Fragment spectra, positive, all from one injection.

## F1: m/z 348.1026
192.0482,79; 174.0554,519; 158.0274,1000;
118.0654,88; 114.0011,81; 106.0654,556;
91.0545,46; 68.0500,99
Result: C16H18N3O4S+; most likely C16H17N3O4S as [M+H]+. No structure assigned. Likely class: Lactams. Elutes at 1.8 min.
Fragment ions: 192.0482: C10H10NOS+; 174.0554: C10H8NO2+; 158.0274: C6H8NO2S+; 118.0654: C8H8N+; 114.0011: C4H4NOS+; 106.0654: C7H8N+; 91.0545: C7H7+; 68.0500: C4H6N+

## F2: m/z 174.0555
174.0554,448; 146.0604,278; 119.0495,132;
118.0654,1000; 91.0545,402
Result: Ion formula C10H8NO2+; adduct and structure open. Elutes at 1.8 min.
Fragment ions: 174.0554: precursor; 146.0604: C9H8NO+ (loss of CO); 119.0495: C8H7O+ (loss of C2HNO); 118.0654: C8H8N+ (loss of C2O2); 91.0545: C7H7+ (loss of C3HNO2)

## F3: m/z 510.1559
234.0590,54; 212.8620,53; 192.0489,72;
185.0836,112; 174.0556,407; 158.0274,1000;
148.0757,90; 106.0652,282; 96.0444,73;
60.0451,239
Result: C22H28N3O9S+; most likely C22H27N3O9S as [M+H]+. No structure assigned. Likely class: Lactams. Elutes at 1.9 min.
Fragment ions: 234.0590: C12H12NO2S+; 192.0489: C10H10NOS+; 185.0836: C12H11NO+•; 174.0556: C10H8NO2+; 158.0274: C6H8NO2S+; 148.0757: C9H10NO+; 106.0652: C7H8N+; 96.0444: C5H6NO+; 60.0451: C2H6NO+
Candidates for C22H27N3O9S [M+H]+, with the chance of each: CC1=C(C(=O)O)N2C(=O)C(NC(=O)C(N=CC(O)C(O)C(O)C(O)CO)c3ccccc3)C2SC1 (14%); CC1=C(C(=O)O)N2C(=O)C(NC(=O)C(NC3OC(CO)C(O)C(O)C3O)c3ccccc3)C2SC1 (in silico) (5%); none of these (81%)

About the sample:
Organism: Homo sapiens
Instrument: Q Exactive
Study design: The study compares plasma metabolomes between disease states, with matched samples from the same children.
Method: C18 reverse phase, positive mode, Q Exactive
Extract: methanol-water 4:1
Material: blood plasma
Clinical group: Kawasaki disease, acute illness
Study: Kawasaki Disease - Blood Plasma - Untargeted LC-MS
Accession: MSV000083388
